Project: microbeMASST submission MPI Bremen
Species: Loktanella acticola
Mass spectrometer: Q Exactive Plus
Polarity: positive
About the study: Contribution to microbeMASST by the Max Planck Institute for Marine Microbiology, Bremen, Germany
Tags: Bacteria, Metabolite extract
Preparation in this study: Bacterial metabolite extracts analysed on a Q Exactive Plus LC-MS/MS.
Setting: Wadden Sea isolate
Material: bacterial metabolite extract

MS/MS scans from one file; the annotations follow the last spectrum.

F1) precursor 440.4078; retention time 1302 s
[57.0704, 91] <C4H9+>; [62.0605, 49] <C2H8NO+>; [71.0857, 55] <C5H11+>; [81.0704, 40]; [93.0008, 37]; [121.0316, 55]; [165.0574, 51]; [183.0672, 30]; [227.0943, 84]; [277.1832, 35]; [283.1559, 36]; [283.2615, 256]; [300.2879, 157]; [340.3195, 1000] <C21H42NO2+>; [395.2813, 99]; [440.4084, 675] <C27H54NO3+ (precursor)>
F2) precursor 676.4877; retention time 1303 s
[55.0548, 39]; [57.0704, 106] <C4H9+>; [67.0546, 75] <C5H7+>; [69.0703, 139] <C5H9+>; [71.0859, 83] <C5H11+>; [81.0701, 208] <C6H9+>; [83.0858, 164] <C6H11+>; [85.1014, 66] <C6H13+>; [95.0856, 241] <C7H11+>; [97.1012, 139] <C7H13+>; [109.1011, 127] <C8H13+>; [111.1167, 113] <C8H15+>; [121.1009, 88] <C9H13+>; [123.1166, 116] <C9H15+>; [135.1163, 86] <C10H15+>; [137.1319, 69] <C10H17+>; [151.1476, 37]; [184.0726, 231] <C5H15NO4P+>; [219.2101, 47] <C16H27+>; [237.2205, 127] <C16H29O+>; [280.2620, 57] <C18H34NO+>; [535.4703, 1000] <C34H63O4+>
F3) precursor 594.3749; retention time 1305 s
[57.0704, 47] <C4H9+>; [67.0547, 70] <C5H7+>; [69.0703, 50] <C5H9+>; [81.0702, 75] <C6H9+>; [83.0858, 54] <C6H11+>; [86.0966, 48] <C5H12N+>; [95.0856, 115] <C7H11+>; [97.1012, 60] <C7H13+>; [109.1011, 260] <C8H13+>; [124.0060, 132]; [126.0017, 84]; [155.1063, 54] <C9H15O2+>; [173.1165, 99] <C9H17O3+>; [184.0727, 1000] <C5H15NO4P+>; [334.2396, 156]; [335.2428, 286] <C17H35O6+>; [336.2375, 457] <C16H34NO6+>; [352.2513, 65]; [353.2536, 133]; [354.2494, 186]; [453.3558, 440] <C27H49O5+>; [558.4382, 95]
F4) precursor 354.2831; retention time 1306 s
[57.0705, 35]; [59.0497, 284] <C3H7O+>; [69.0704, 33]; [87.0443, 107] <C4H7O2+>; [103.0754, 1000] <C5H11O2+>; [117.0910, 91] <C6H13O2+>; [163.1320, 33]; [258.8622, 42]; [308.9002, 149]
F5) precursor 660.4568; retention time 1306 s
[57.0704, 87] <C4H9+>; [67.0546, 96] <C5H7+>; [69.0703, 122] <C5H9+>; [71.0859, 72] <C5H11+>; [81.0701, 156] <C6H9+>; [83.0857, 164] <C6H11+>; [85.1012, 50] <C6H13+>; [93.0701, 58] <C7H9+>; [95.0856, 225] <C7H11+>; [97.0649, 73] <C6H9O+>; [97.1013, 115] <C7H13+>; [107.0855, 89] <C8H11+>; [109.1011, 212] <C8H13+>; [111.1168, 57] <C8H15+>; [121.1008, 169] <C9H13+>; [123.1165, 106] <C9H15+>; [135.1163, 141] <C10H15+>; [149.1318, 122] <C11H17+>; [184.0727, 783] <C5H15NO4P+>; [205.1944, 82] <C15H25+>; [271.2255, 91] <C16H31O3+>; [519.4390, 1000] <C33H59O4+>
F6) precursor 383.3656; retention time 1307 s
[57.0703, 224] <C4H9+>; [69.0702, 203] <C5H9+>; [81.0701, 255] <C6H9+>; [83.0858, 264] <C6H11+>; [95.0855, 361] <C7H11+>; [97.1013, 470] <C7H13+>; [109.1011, 455] <C8H13+>; [111.1166, 167] <C8H15+>; [121.1008, 202] <C9H13+>; [123.1170, 281] <C9H15+>; [135.1163, 215] <C10H15+>; [147.1164, 189] <C11H15+>; [161.1320, 271] <C12H17+>; [175.1476, 241] <C13H19+>; [203.1779, 296]; [215.1785, 184] <C16H23+>; [217.1942, 458] <C16H25+>; [229.1944, 851] <C17H25+>; [231.2093, 170]; [287.2726, 291] <C21H35+>; [301.2867, 208]; [383.3665, 1000] <C28H47+ (precursor)>
F7) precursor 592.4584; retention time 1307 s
[81.0703, 32]; [83.0857, 34]; [95.0856, 43] <C7H11+>; [109.1012, 52] <C8H13+>; [124.0060, 228] <C2H6NO3S+>; [252.2674, 35]; [320.2232, 30]; [334.2396, 1000] <C17H36NO3S+>; [352.2501, 401] <C17H38NO4S+>; [556.4380, 107] <C32H62NO4S+>; [574.4470, 45] <C32H64NO5S+>
F8) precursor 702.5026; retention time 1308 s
[55.0547, 92] <C4H7+>; [57.0704, 103] <C4H9+>; [58.0657, 121] <C3H8N+>; [67.0546, 192] <C5H7+>; [69.0702, 248] <C5H9+>; [81.0702, 300] <C6H9+>; [83.0857, 297] <C6H11+>; [95.0856, 320] <C7H11+>; [97.1013, 267] <C7H13+>; [107.0855, 103] <C8H11+>; [109.1013, 168] <C8H13+>; [111.1166, 136] <C8H15+>; [121.1011, 240] <C9H13+>; [123.1166, 105] <C9H15+>; [135.1164, 262] <C10H15+>; [137.1319, 102] <C10H17+>; [149.1319, 108] <C11H17+>; [184.0727, 667] <C5H15NO4P+>; [237.2205, 242] <C16H29O+>; [251.2355, 122]; [547.4711, 344] <C35H63O4+>; [561.4859, 1000] <C36H65O4+>
F9) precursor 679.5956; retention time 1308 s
[70.0655, 294] <C4H8N+>; [115.0864, 1000] <C5H11N2O+>; [116.0701, 89] <C5H10NO2+>; [265.2515, 42] <C18H33O+>; [361.3193, 85]; [379.3306, 167] <C23H43N2O2+>; [380.3152, 76] <C23H42NO3+>; [397.3408, 93] <C23H45N2O3+>; [538.4783, 55]
F10) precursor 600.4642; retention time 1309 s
[69.0702, 32]; [81.0703, 47] <C6H9+>; [89.0599, 135]; [95.0857, 33]; [97.1013, 35]; [124.0061, 40]; [133.0856, 99]; [150.0213, 100] <C4H8NO3S+>; [250.2519, 723] <C17H32N+>; [264.2674, 83] <C18H34N+>; [332.2238, 1000] <C17H34NO3S+>; [346.2389, 116]
F11) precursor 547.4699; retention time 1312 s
[55.0547, 271] <C4H7+>; [57.0704, 301] <C4H9+>; [67.0547, 523] <C5H7+>; [69.0702, 767] <C5H9+>; [71.0860, 267] <C5H11+>; [79.0544, 180] <C6H7+>; [81.0701, 871] <C6H9+>; [83.0857, 611] <C6H11+>; [85.1014, 134] <C6H13+>; [93.0701, 313] <C7H9+>; [95.0856, 1000] <C7H11+>; [97.1012, 459] <C7H13+>; [107.0854, 195] <C8H11+>; [109.1011, 622] <C8H13+>; [111.1168, 181] <C8H15+>; [121.1011, 546] <C9H13+>; [123.1167, 286] <C9H15+>; [135.1165, 379] <C10H15+>; [137.1318, 141] <C10H17+>; [149.1320, 168] <C11H17+>; [237.2206, 125] <C16H29O+>; [547.4713, 259] <C35H63O4+ (precursor)>
F12) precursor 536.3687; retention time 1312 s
[55.0547, 78] <C4H7+>; [57.0704, 308] <C4H9+>; [67.0546, 255] <C5H7+>; [69.0703, 369] <C5H9+>; [71.0859, 264] <C5H11+>; [81.0701, 442] <C6H9+>; [82.0734, 84]; [83.0857, 325] <C6H11+>; [84.0890, 74]; [85.1013, 154] <C6H13+>; [93.0700, 80] <C7H9+>; [95.0856, 499] <C7H11+>; [96.0888, 122]; [97.1011, 219] <C7H13+>; [104.1070, 373] <C5H14NO+>; [109.1010, 215] <C8H13+>; [110.1042, 84]; [111.1167, 140] <C8H15+>; [121.1009, 122] <C9H13+>; [123.1161, 143] <C9H15+>; [135.1164, 120] <C10H15+>; [184.0725, 1000] <C5H15NO4P+>
F13) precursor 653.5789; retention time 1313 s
[70.0655, 330] <C4H8N+>; [106.0498, 32]; [115.0864, 1000] <C5H11N2O+>; [116.0705, 69] <C5H10NO2+>; [133.0961, 36]; [145.0601, 44] <C5H9N2O3+>; [351.2989, 33]; [361.3205, 85]; [371.3266, 31]; [379.3304, 153] <C23H43N2O2+>; [380.3143, 94] <C23H42NO3+>; [397.3411, 89] <C23H45N2O3+>
F14) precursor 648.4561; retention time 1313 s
[57.0704, 69] <C4H9+>; [67.0545, 41] <C5H7+>; [69.0702, 60] <C5H9+>; [71.0859, 53] <C5H11+>; [81.0701, 82] <C6H9+>; [83.0859, 55] <C6H11+>; [85.1014, 33]; [86.0966, 44] <C5H12N+>; [95.0856, 102] <C7H11+>; [97.1012, 63] <C7H13+>; [104.0707, 35]; [109.1010, 88] <C8H13+>; [111.1167, 45] <C8H15+>; [121.1010, 44] <C9H13+>; [123.1166, 59] <C9H15+>; [135.1163, 47] <C10H15+>; [184.0726, 1000] <C5H15NO4P+>; [211.2048, 37]; [223.2050, 36]; [507.4388, 449] <C32H59O4+>
F15) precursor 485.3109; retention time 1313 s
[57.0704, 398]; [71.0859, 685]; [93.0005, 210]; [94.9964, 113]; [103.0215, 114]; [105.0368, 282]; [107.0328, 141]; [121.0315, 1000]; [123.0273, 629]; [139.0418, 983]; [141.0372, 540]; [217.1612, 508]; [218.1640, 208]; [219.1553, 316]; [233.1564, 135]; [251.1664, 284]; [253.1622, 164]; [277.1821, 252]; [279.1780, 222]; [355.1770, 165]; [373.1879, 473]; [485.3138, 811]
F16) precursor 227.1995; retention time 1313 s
[55.0549, 239] <C4H7+>; [57.0703, 343] <C4H9+>; [69.0703, 1000] <C5H9+>; [71.0861, 94] <C5H11+>; [81.0701, 251] <C6H9+>; [83.0856, 573] <C6H11+>; [85.0651, 96] <C5H9O+>; [95.0855, 270] <C7H11+>; [97.1013, 659] <C7H13+>; [107.0851, 254] <C8H11+>; [109.1011, 312] <C8H13+>; [111.1169, 417] <C8H15+>; [121.1009, 107] <C9H13+>; [123.1164, 127] <C9H15+>; [125.1325, 91] <C9H17+>; [135.1164, 353]; [137.1328, 87] <C10H17+>; [139.1113, 231] <C9H15O+>; [153.1264, 90] <C10H17O+>; [191.1792, 326] <C14H23+>; [209.1897, 453] <C14H25O+>; [227.2002, 267] <C14H27O2+ (precursor)>
F17) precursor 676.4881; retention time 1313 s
[57.0705, 101] <C4H9+>; [67.0547, 85] <C5H7+>; [69.0703, 150] <C5H9+>; [71.0859, 109] <C5H11+>; [81.0701, 200] <C6H9+>; [83.0858, 160] <C6H11+>; [85.1014, 62] <C6H13+>; [95.0856, 235] <C7H11+>; [97.1013, 152] <C7H13+>; [109.1011, 146] <C8H13+>; [111.1167, 113] <C8H15+>; [121.1009, 71] <C9H13+>; [123.1165, 118] <C9H15+>; [135.1164, 85] <C10H15+>; [137.1320, 76] <C10H17+>; [151.1475, 44] <C11H19+>; [184.0727, 250] <C5H15NO4P+>; [219.2103, 42] <C16H27+>; [237.2203, 126] <C16H29O+>; [280.2622, 61] <C18H34NO+>; [311.2576, 45] <C19H35O3+>; [535.4704, 1000] <C34H63O4+>
F18) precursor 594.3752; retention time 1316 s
[57.0706, 59] <C4H9+>; [67.0547, 64] <C5H7+>; [71.0859, 44] <C5H11+>; [81.0701, 58] <C6H9+>; [83.0858, 49] <C6H11+>; [86.0968, 53] <C5H12N+>; [95.0856, 97] <C7H11+>; [97.1013, 63] <C7H13+>; [109.1011, 223] <C8H13+>; [124.0061, 107]; [126.0018, 65]; [155.1064, 60] <C9H15O2+>; [173.1166, 107] <C9H17O3+>; [184.0727, 1000] <C5H15NO4P+>; [334.2399, 158]; [335.2431, 266] <C17H35O6+>; [336.2380, 422] <C16H34NO6+>; [352.2503, 50]; [353.2532, 94]; [354.2484, 171]; [453.3562, 483] <C27H49O5+>; [558.4417, 100]
F19) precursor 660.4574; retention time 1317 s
[57.0704, 105] <C4H9+>; [67.0547, 103] <C5H7+>; [69.0704, 144] <C5H9+>; [71.0859, 78] <C5H11+>; [81.0702, 180] <C6H9+>; [83.0858, 160] <C6H11+>; [93.0700, 63] <C7H9+>; [95.0856, 177] <C7H11+>; [97.0649, 76] <C6H9O+>; [97.1012, 117] <C7H13+>; [107.0854, 101] <C8H11+>; [109.1010, 200] <C8H13+>; [111.1168, 48] <C8H15+>; [121.1009, 178] <C9H13+>; [123.1165, 134] <C9H15+>; [135.1163, 144] <C10H15+>; [149.1321, 147] <C11H17+>; [184.0727, 956] <C5H15NO4P+>; [205.1951, 82] <C15H25+>; [271.2258, 97] <C16H31O3+>; [519.4391, 1000] <C33H59O4+>; [660.4594, 54] <C35H67NO8P+ (precursor)>
F20) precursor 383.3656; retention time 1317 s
[57.0704, 245] <C4H9+>; [81.0701, 229] <C6H9+>; [83.0858, 251] <C6H11+>; [95.0855, 249] <C7H11+>; [97.1012, 438] <C7H13+>; [109.1013, 331] <C8H13+>; [121.1005, 230] <C9H13+>; [123.1165, 328] <C9H15+>; [133.1010, 178] <C10H13+>; [135.1162, 227] <C10H15+>; [147.1163, 162] <C11H15+>; [149.1321, 178] <C11H17+>; [161.1319, 167] <C12H17+>; [175.1474, 262] <C13H19+>; [203.1787, 342] <C15H23+>; [215.1784, 140] <C16H23+>; [217.1945, 377] <C16H25+>; [229.1940, 682] <C17H25+>; [259.2416, 156] <C19H31+>; [287.2714, 295]; [301.2876, 144] <C22H37+>; [383.3655, 1000] <C28H47+ (precursor)>
F21) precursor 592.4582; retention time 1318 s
[81.0701, 31]; [83.0857, 32]; [95.0856, 39]; [97.1013, 31]; [109.1011, 47] <C8H13+>; [124.0060, 223] <C2H6NO3S+>; [252.2676, 35]; [334.2395, 1000] <C17H36NO3S+>; [352.2501, 396] <C17H38NO4S+>; [556.4364, 115] <C32H62NO4S+>; [574.4471, 42] <C32H64NO5S+>
F22) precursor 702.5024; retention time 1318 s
[57.0705, 146] <C4H9+>; [58.0656, 91] <C3H8N+>; [67.0547, 182] <C5H7+>; [69.0703, 278] <C5H9+>; [71.0860, 151] <C5H11+>; [81.0702, 308] <C6H9+>; [83.0859, 224] <C6H11+>; [89.0600, 210]; [95.0856, 338] <C7H11+>; [97.1012, 233] <C7H13+>; [109.1012, 179] <C8H13+>; [111.1165, 163] <C8H15+>; [121.1008, 248] <C9H13+>; [123.1164, 117] <C9H15+>; [133.0855, 128]; [135.1164, 186] <C10H15+>; [149.1316, 127] <C11H17+>; [184.0727, 718] <C5H15NO4P+>; [237.2203, 232] <C16H29O+>; [251.2363, 109] <C17H31O+>; [547.4705, 276] <C35H63O4+>; [561.4858, 1000] <C36H65O4+>
F23) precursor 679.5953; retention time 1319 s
[69.0703, 30]; [70.0655, 322] <C4H8N+>; [95.0853, 31]; [97.1013, 32]; [115.0864, 1000] <C5H11N2O+>; [116.0706, 67] <C5H10NO2+>; [133.0968, 39]; [265.2521, 44] <C18H33O+>; [361.3185, 65]; [377.3140, 34]; [379.3304, 144] <C23H43N2O2+>; [380.3151, 103] <C23H42NO3+>; [397.3409, 111] <C23H45N2O3+>; [538.4805, 48] <C33H64NO4+>
F24) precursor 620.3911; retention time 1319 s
[57.0704, 63] <C4H9+>; [67.0546, 43] <C5H7+>; [81.0700, 31]; [83.0856, 36]; [86.0967, 49] <C5H12N+>; [89.0600, 100]; [95.0855, 51] <C7H11+>; [109.1011, 127] <C8H13+>; [133.0855, 79]; [145.0604, 41]; [173.1168, 52] <C9H17O3+>; [184.0726, 1000] <C5H15NO4P+>; [250.2522, 48] <C17H32N+>; [251.2556, 33]; [277.2147, 31]; [333.2263, 47] <C17H33O6+>; [334.2209, 59] <C16H32NO6+>; [465.3560, 74] <C28H49O5+>; [479.3709, 214] <C29H51O5+>
F25) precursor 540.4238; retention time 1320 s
[74.0970, 54] <C4H12N+>; [81.0703, 59] <C6H9+>; [102.0913, 31]; [123.1166, 295] <C9H15+>; [271.2268, 65] <C16H31O3+>; [283.2616, 192] <C18H35O2+>; [340.3196, 1000] <C21H42NO2+>; [366.3366, 31]; [540.4253, 86] <C31H58NO6+ (precursor)>

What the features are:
F1 (440.4078): Ion C27H54NO3+, likely [M+H]+ of C27H53NO3; structure open.
Structure candidates for C27H53NO3 [M+H]+, most likely first: CCCCCCCCCCCCCCCC(=O)OCCN1C(C)(C)CC(O)CC1(C)C (in silico): 0.20; something else: 0.80
F2 (676.4877): Composition C36H71NO8P+; not identified further. Class: Glycerophospholipids. Estimated probability 1.00.
F3 (594.3749): Composition C29H57NO9P+; not identified further. Estimated probability 0.93.
F4 (354.2831): Ion C17H40NO6+, likely [M+NH4]+ of C17H36O6; structure open. Class: Organooxygen compounds. Estimated probability 0.92.
Structure candidates for C17H36O6 [M+NH4]+, most likely first: CCCCOCCOCCOCOCCOCCOCCCC: 0.33; something else: 0.67
F5 (660.4568): Composition C35H67NO8P+; not identified further. Estimated probability 1.00.
F6 (383.3656): Composition C28H47+; not identified further. Estimated probability 0.97.
F7 (592.4584): Ion C32H66NO6S+, likely [M+H]+ of C32H65NO6S; structure open.
Structure candidates for C32H65NO6S [M+H]+, most likely first: CC(C)CCCCCCCCCCCC(O)C(CS(=O)(=O)O)NC(=O)C(O)CCCCCCCCCCC(C)C: 0.23; CCCCCCCCCCCCCCC(O)C(CS(=O)(=O)O)NC(=O)C(O)CCCCCCCCCCCCC: 0.03; something else: 0.74
F8 (702.5026): Composition C38H73NO8P+; not identified further.
F9 (679.5956): Ion C41H79N2O5+, likely [M+H]+ of C41H78N2O5; structure open.
Structure candidates for C41H78N2O5 [M+H]+, most likely first: CCCCCCCCC=CCCCCCCCC(=O)OC(CCCCCCCCCCCCCCC)CC(=O)NC(CCCN)C(=O)O (in silico): 0.13; CCCCCCCCC=CCCCCCCCC(=O)OC(CCCCCCCCC)CCCCCCCC(=O)NC(CCCN)C(=O)O: 0.06; CCCCCCCCC=CCCCCCCCC(=O)OC(CCCCCC)CCCCCCCCCCC(=O)NC(CCCN)C(=O)O (in silico): 0.03; something else: 0.78
F10 (600.4642): Composition C34H66NO5S+; not identified further. Class: Fatty Acyls. Estimated probability 0.91.
Structure candidates, most likely first: Flavocristamide A, CC(C)CCCCCCCCCC=CC(O)C(CS(=O)(=O)O)NC(=O)CC(O)CCCCCCCCCCCC(C)C as [M+H-H2O]+: 0.19; CCCCCCCC=CCCCCCCCC(=O)NC(CS(=O)(=O)O)C(O)C=CCCCCCCCCCCCC as [M+H]+: 0.05; something else: 0.76
F11 (547.4699): Composition C35H63O4+; not identified further. Estimated probability 0.99.
F12 (536.3687): Level 3: LPC 19:1 | C27H54NO7P | [M+H]+.
F13 (653.5789): Ion C39H77N2O5+, likely [M+H]+ of C39H76N2O5; structure open. Class: Carboxylic acids and derivatives.
Structure candidates for C39H76N2O5 [M+H]+, most likely first: CCCCCCCCCCCCCCCC(=O)OC(CCCCCCCCCCCCCCC)CC(=O)NC(CCCN)C(=O)O: 0.45; something else: 0.55
F14 (648.4561): Composition C34H67NO8P+; not identified further.
F15 (485.3109): No annotation.
F16 (227.1995): Composition C14H27O2+; not identified further.
F17 (676.4881): Composition C36H71NO8P+; not identified further.
F18 (594.3752): Composition C29H57NO9P+; not identified further.
F19 (660.4574): Composition C35H67NO8P+; not identified further.
F20 (383.3656): Composition C28H47+; not identified further.
F21 (592.4582): Ion C32H66NO6S+, likely [M+H]+ of C32H65NO6S; structure open. Class: Fatty Acyls. Estimated probability 0.96.
Structure candidates for C32H65NO6S [M+H]+, most likely first: CC(C)CCCCCCCCCCCC(O)C(CS(=O)(=O)O)NC(=O)C(O)CCCCCCCCCCC(C)C: 0.23; CCCCCCCCCCCCCCC(O)C(CS(=O)(=O)O)NC(=O)C(O)CCCCCCCCCCCCC: 0.03; something else: 0.74
F22 (702.5024): Composition C38H73NO8P+; not identified further. Estimated probability 1.00.
F23 (679.5953): Ion C41H79N2O5+, likely [M+H]+ of C41H78N2O5; structure open.
Structure candidates for C41H78N2O5 [M+H]+, most likely first: CCCCCCCCC=CCCCCCCCC(=O)OC(CCCCCCCCCCCCCCC)CC(=O)NC(CCCN)C(=O)O (in silico): 0.13; CCCCCCCCC=CCCCCCCCC(=O)OC(CCCCCCCCC)CCCCCCCC(=O)NC(CCCN)C(=O)O: 0.06; CCCCCCCCC=CCCCCCCCC(=O)OC(CCCCCC)CCCCCCCCCCC(=O)NC(CCCN)C(=O)O (in silico): 0.03; something else: 0.78
F24 (620.3911): Composition C31H59NO9P+; not identified further. Class: Glycerophospholipids. Estimated probability 0.96.
F25 (540.4238): Ion C31H58NO6+, likely [M+H]+ of C31H57NO6; structure open. Estimated probability 0.91.
Structure candidates for C31H57NO6 [M+H]+, most likely first: CCCCCCCCCCCCCCCC(=O)OCCN1C(C)(C)CC(OC(=O)CCC(=O)O)CC1(C)C (in silico): 0.22; something else: 0.78
